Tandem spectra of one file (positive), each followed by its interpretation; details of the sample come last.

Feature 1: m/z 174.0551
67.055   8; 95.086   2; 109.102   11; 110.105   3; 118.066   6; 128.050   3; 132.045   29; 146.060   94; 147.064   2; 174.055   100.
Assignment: Ion formula C10H8NO2+; adduct and structure open. tR 13.6 min.
Peaks: m/z 174.055 precursor; m/z 146.060 C9H8NO+ (loss of CO); m/z 132.045 C8H6NO+ (loss of C2H2O); m/z 118.066 C8H8N+ (loss of C2O2)
Possible structures (probability): (2-oxo-2,3-dihydro-1H-indol-3-yl)acetic acid, O=C(O)CC1C(O)=Nc2ccccc21 as [M+H-H2O]+: 32%; 1,8b-dihydrofuro[2,3-b]indol-2-one, O=C1CC2C(=Nc3ccccc32)O1 as [M+H]+: 4%; not listed: 64%

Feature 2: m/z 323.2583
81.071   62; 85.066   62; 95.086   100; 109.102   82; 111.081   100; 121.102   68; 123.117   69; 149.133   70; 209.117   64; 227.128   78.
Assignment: Ion formula C20H35O3+; adduct and structure open. tR 13.8 min.
Peaks: m/z 209.117 C12H17O3+ (loss of C8H18); m/z 149.133 C11H17+ (loss of C9H18O3); m/z 123.117 C9H15+; m/z 121.102 C9H13+; m/z 111.081 C7H11O+; m/z 109.102 C8H13+; m/z 95.086 C7H11+; m/z 85.066 C5H9O+; m/z 81.071 C6H9+

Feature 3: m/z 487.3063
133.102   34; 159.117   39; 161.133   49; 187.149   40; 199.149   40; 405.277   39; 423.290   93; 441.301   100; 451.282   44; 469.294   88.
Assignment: Ion formula C29H43O6+; adduct and structure open. tR 13.6 min.
Peaks: m/z 441.301 C28H41O4+ (loss of CH2O2); m/z 423.290 C28H39O3+ (loss of CH2O2 + H2O); m/z 199.149 C15H19+; m/z 187.149 C14H19+; m/z 161.133 C12H17+; m/z 159.117 C12H15+; m/z 133.102 C10H13+

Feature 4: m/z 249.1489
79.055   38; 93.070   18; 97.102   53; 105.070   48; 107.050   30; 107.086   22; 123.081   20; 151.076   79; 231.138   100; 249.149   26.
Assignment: Ion formula C15H21O3+; adduct and structure open. tR 13.7 min.
Peaks: m/z 249.149 precursor; m/z 231.138 C15H19O2+ (loss of H2O); m/z 151.076 C9H11O2+ (loss of C6H10O); m/z 123.081 C8H11O+ (loss of C7H10O2); m/z 107.086 C8H11+ (loss of C7H10O3); m/z 107.050 C7H7O+ (loss of C8H14O2); m/z 105.070 C8H9+ (loss of C7H12O3); m/z 97.102 C7H13+ (loss of C8H8O3); m/z 93.070 C7H9+ (loss of C8H12O3); m/z 79.055 C6H7+ (loss of C9H14O3)

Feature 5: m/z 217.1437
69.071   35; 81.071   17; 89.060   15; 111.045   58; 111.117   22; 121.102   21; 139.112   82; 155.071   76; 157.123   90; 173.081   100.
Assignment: Ion C11H21O4+, likely [M+H]+ of C11H20O4; structure open. tR 13.7 min.
Peaks: m/z 173.081 C8H13O4+ (loss of C3H8); m/z 157.123 C9H17O2+ (loss of C2H4O2); m/z 155.071 C8H11O3+ (loss of C3H10O); m/z 139.112 C9H15O+ (loss of C2H6O3); m/z 121.102 C9H13+ (loss of C2H8O4); m/z 111.117 C8H15+ (loss of C3H6O4); m/z 111.045 C6H7O2+ (loss of C5H14O2); m/z 89.060 C4H9O2+ (loss of C7H12O2); m/z 81.071 C6H9+ (loss of C5H12O4); m/z 69.071 C5H9+ (loss of C6H12O4)
Possible structures for C11H20O4 [M+H]+ (probability): Undecanedioic acid, O=C(O)CCCCCCCCCC(=O)O: 8%; 10-Methoxy-10-oxodecanoic acid, COC(=O)CCCCCCCCC(=O)O: 6%; not listed: 86%

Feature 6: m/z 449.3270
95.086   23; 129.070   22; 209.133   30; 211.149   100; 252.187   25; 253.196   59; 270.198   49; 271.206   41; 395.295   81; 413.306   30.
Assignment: Ion formula C27H45O5+; adduct and structure open. tR 13.8 min.
Peaks: m/z 413.306 C27H41O3+ (loss of 2 H2O); m/z 395.295 C27H39O2+ (loss of 3 H2O); m/z 271.206 C19H27O+ (loss of C8H18O4); m/z 270.198 C19H26O+•; m/z 211.149 C16H19+; m/z 209.133 C16H17+; m/z 129.070 C10H9+; m/z 95.086 C7H11+
Possible structures (probability): CC(CCCC(C)C1C(O)CC2C3C(O)CC4CC(O)CCC4(C)C3CC(O)C21C)C(=O)O as [M+H-H2O]+: 15%; 7beta,12alpha-Dihydroxy-3-oxo-5beta-cholestan-26-oic acid, CC(CCCC(C)C1CCC2C3C(O)CC4CC(=O)CCC4(C)C3CC(O)C12C)C(=O)O as [M+H]+: 7%; not listed: 78%

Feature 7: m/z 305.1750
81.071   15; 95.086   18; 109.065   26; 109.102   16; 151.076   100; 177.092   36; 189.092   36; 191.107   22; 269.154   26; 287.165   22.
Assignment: Ion formula C18H25O4+; adduct and structure open. tR 13.6 min.
Peaks: m/z 287.165 C18H23O3+ (loss of H2O); m/z 269.154 C18H21O2+ (loss of 2 H2O); m/z 191.107 C12H15O2+ (loss of C6H10O2); m/z 189.092 C12H13O2+ (loss of C6H12O2); m/z 177.092 C11H13O2+ (loss of C7H12O2); m/z 151.076 C9H11O2+ (loss of C9H14O2); m/z 109.102 C8H13+ (loss of C10H12O4); m/z 109.065 C7H9O+ (loss of C11H16O3); m/z 95.086 C7H11+; m/z 81.071 C6H9+

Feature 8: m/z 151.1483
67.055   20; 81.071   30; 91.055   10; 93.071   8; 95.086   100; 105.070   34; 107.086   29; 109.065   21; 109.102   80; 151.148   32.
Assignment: Ion formula C11H19+; adduct and structure open. tR 13.7 min.
Peaks: m/z 151.148 precursor; m/z 109.102 C8H13+ (loss of C3H6); m/z 107.086 C8H11+ (loss of C3H8); m/z 95.086 C7H11+ (loss of C4H8); m/z 93.071 C7H9+ (loss of C4H10); m/z 81.071 C6H9+ (loss of C5H10); m/z 67.055 C5H7+ (loss of C6H12)

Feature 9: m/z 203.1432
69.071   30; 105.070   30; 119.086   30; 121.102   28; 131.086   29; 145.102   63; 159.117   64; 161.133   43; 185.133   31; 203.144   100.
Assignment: Ion formula C14H19O+; adduct and structure open. tR 13.8 min.
Peaks: m/z 203.144 precursor; m/z 185.133 C14H17+ (loss of H2O); m/z 161.133 C12H17+ (loss of C2H2O); m/z 159.117 C12H15+ (loss of C2H4O); m/z 145.102 C11H13+ (loss of C3H6O); m/z 131.086 C10H11+ (loss of C4H8O); m/z 121.102 C9H13+ (loss of C5H6O); m/z 119.086 C9H11+ (loss of C5H8O); m/z 105.070 C8H9+ (loss of C6H10O); m/z 69.071 C5H9+ (loss of C9H10O)

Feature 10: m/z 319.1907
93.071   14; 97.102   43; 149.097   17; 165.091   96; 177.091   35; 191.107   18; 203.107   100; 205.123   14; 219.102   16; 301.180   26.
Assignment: Ion formula C19H27O4+; adduct and structure open. tR 13.7 min.
Peaks: m/z 301.180 C19H25O3+ (loss of H2O); m/z 219.102 C13H15O3+ (loss of C6H12O); m/z 205.123 C13H17O2+ (loss of C6H10O2); m/z 203.107 C13H15O2+ (loss of C6H12O2); m/z 191.107 C12H15O2+ (loss of C7H12O2); m/z 177.091 C11H13O2+ (loss of C8H14O2); m/z 165.091 C10H13O2+ (loss of C9H14O2); m/z 149.097 C10H13O+ (loss of C9H14O3); m/z 97.102 C7H13+; m/z 93.071 C7H9+

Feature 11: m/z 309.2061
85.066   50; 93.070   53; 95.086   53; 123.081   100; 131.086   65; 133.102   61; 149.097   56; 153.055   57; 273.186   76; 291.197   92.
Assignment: Ion formula C18H29O4+; adduct and structure open. tR 13.8 min.
Peaks: m/z 291.197 C18H27O3+ (loss of H2O); m/z 273.186 C18H25O2+ (loss of 2 H2O); m/z 153.055 C8H9O3+ (loss of C10H20O); m/z 149.097 C10H13O+ (loss of C8H16O3); m/z 133.102 C10H13+ (loss of C8H16O4); m/z 131.086 C10H11+ (loss of C8H18O4); m/z 123.081 C8H11O+ (loss of C10H18O3); m/z 95.086 C7H11+; m/z 93.070 C7H9+; m/z 85.066 C5H9O+

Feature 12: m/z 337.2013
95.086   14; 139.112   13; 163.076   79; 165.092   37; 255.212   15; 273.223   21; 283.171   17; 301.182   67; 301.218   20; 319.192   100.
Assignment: Ion formula C19H29O5+; adduct and structure open. tR 13.8 min.
Peaks: m/z 319.192 C19H27O4+ (loss of H2O); m/z 301.182 C19H25O3+ (loss of 2 H2O); m/z 283.171 C19H23O2+ (loss of 3 H2O); m/z 165.092 C10H13O2+ (loss of C9H16O3); m/z 163.076 C10H11O2+ (loss of C9H18O3); m/z 139.112 C9H15O+ (loss of C10H14O4); m/z 95.086 C7H11+

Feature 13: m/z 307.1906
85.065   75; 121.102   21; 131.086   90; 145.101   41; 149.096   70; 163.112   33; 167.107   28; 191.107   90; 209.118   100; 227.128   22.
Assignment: Ion formula C18H27O4+; adduct and structure open. tR 13.8 min.
Peaks: m/z 227.128 C12H19O4+ (loss of C6H8); m/z 209.118 C12H17O3+ (loss of C6H10O); m/z 191.107 C12H15O2+ (loss of C6H12O2); m/z 167.107 C10H15O2+ (loss of C8H12O2); m/z 163.112 C11H15O+ (loss of C7H12O3); m/z 149.096 C10H13O+ (loss of C8H14O3); m/z 145.101 C11H13+ (loss of C7H14O4); m/z 131.086 C10H11+ (loss of C8H16O4); m/z 121.102 C9H13+ (loss of C9H14O4); m/z 85.065 C5H9O+

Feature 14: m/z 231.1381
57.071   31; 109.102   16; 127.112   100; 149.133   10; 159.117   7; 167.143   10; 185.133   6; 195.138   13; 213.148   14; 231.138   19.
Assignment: Ion formula C15H19O2+; adduct and structure open. tR 13.7 min.
Peaks: m/z 231.138 precursor; m/z 185.133 C14H17+ (loss of CH2O2); m/z 159.117 C12H15+ (loss of C3H4O2); m/z 149.133 C11H17+ (loss of C4H2O2); m/z 127.112 C8H15O+ (loss of C7H4O); m/z 109.102 C8H13+ (loss of C7H6O2); m/z 57.071 C4H9+ (loss of C11H10O2)

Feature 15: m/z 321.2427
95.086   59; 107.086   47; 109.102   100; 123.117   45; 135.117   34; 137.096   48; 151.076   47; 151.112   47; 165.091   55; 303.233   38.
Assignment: Ion formula C20H33O3+; adduct and structure open. tR 13.7 min.
Peaks: m/z 303.233 C20H31O2+ (loss of H2O); m/z 165.091 C10H13O2+ (loss of C10H20O); m/z 151.112 C10H15O+ (loss of C10H18O2); m/z 151.076 C9H11O2+ (loss of C11H22O); m/z 137.096 C9H13O+ (loss of C11H20O2); m/z 135.117 C10H15+ (loss of C10H18O3); m/z 123.117 C9H15+ (loss of C11H18O3); m/z 109.102 C8H13+; m/z 107.086 C8H11+; m/z 95.086 C7H11+

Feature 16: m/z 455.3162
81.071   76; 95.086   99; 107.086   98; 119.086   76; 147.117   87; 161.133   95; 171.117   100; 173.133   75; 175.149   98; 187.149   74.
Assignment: Ion formula C29H43O4+; adduct and structure open. tR 13.7 min.
Peaks: m/z 187.149 C14H19+; m/z 175.149 C13H19+; m/z 173.133 C13H17+; m/z 171.117 C13H15+; m/z 161.133 C12H17+; m/z 147.117 C11H15+; m/z 119.086 C9H11+; m/z 107.086 C8H11+; m/z 95.086 C7H11+; m/z 81.071 C6H9+

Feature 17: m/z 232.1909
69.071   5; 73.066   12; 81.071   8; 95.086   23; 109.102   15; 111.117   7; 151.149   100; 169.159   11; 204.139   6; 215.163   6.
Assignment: Ion formula C12H26NO3+; adduct and structure open. tR 13.6 min.
Peaks: m/z 169.159 C11H21O+ (loss of CH5NO2); m/z 151.149 C11H19+ (loss of CH7NO3); m/z 111.117 C8H15+ (loss of C4H11NO3); m/z 109.102 C8H13+ (loss of C4H13NO3); m/z 95.086 C7H11+ (loss of C5H15NO3); m/z 81.071 C6H9+ (loss of C6H17NO3); m/z 73.066 C4H9O+ (loss of C8H17NO2); m/z 69.071 C5H9+ (loss of C7H17NO3)

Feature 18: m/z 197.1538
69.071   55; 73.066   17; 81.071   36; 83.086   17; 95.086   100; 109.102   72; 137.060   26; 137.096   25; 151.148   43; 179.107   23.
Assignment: Ion formula C12H21O2+; adduct and structure open. tR 13.6 min.
Peaks: m/z 151.148 C11H19+ (loss of CH2O2); m/z 137.096 C9H13O+ (loss of C3H8O); m/z 109.102 C8H13+ (loss of C4H8O2); m/z 95.086 C7H11+ (loss of C5H10O2); m/z 83.086 C6H11+ (loss of C6H10O2); m/z 81.071 C6H9+ (loss of C6H12O2); m/z 73.066 C4H9O+ (loss of C8H12O); m/z 69.071 C5H9+ (loss of C7H12O2)

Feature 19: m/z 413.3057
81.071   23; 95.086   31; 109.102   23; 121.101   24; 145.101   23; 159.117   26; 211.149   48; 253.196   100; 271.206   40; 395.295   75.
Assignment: Ion formula C27H41O3+; adduct and structure open. Likely class: Steroids and steroid derivatives. Possibly formed in the source. tR 13.8 min.
Peaks: m/z 395.295 C27H39O2+ (loss of H2O); m/z 271.206 C19H27O+ (loss of C8H14O2); m/z 253.196 C19H25+ (loss of C8H16O3); m/z 211.149 C16H19+; m/z 159.117 C12H15+; m/z 145.101 C11H13+; m/z 121.101 C9H13+; m/z 109.102 C8H13+; m/z 95.086 C7H11+; m/z 81.071 C6H9+

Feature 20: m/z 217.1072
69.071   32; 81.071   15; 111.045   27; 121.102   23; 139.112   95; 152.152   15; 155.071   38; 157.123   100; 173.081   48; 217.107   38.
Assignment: Ion formula C10H17O5+; adduct and structure open. tR 13.6 min.
Peaks: m/z 217.107 precursor; m/z 173.081 C8H13O4+ (loss of C2H4O); m/z 155.071 C8H11O3+ (loss of C2H6O2); m/z 139.112 C9H15O+ (loss of CH2O4); m/z 121.102 C9H13+ (loss of CH4O5); m/z 111.045 C6H7O2+ (loss of C4H10O3); m/z 81.071 C6H9+ (loss of C4H8O5); m/z 69.071 C5H9+ (loss of C5H8O5)

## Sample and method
Organism or sample type: Mus musculus
Mass spectrometer: Q-Exactive
Preparation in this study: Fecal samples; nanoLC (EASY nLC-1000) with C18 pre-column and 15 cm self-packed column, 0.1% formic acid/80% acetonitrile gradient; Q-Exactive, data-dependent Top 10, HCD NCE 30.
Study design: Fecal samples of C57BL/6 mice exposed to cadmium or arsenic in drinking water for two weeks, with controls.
Material: feces
Strain: C57BL/6
Method: nanoLC Q-Exactive positive DDA
Time: 2 weeks exposure
Medium: drinking water
Data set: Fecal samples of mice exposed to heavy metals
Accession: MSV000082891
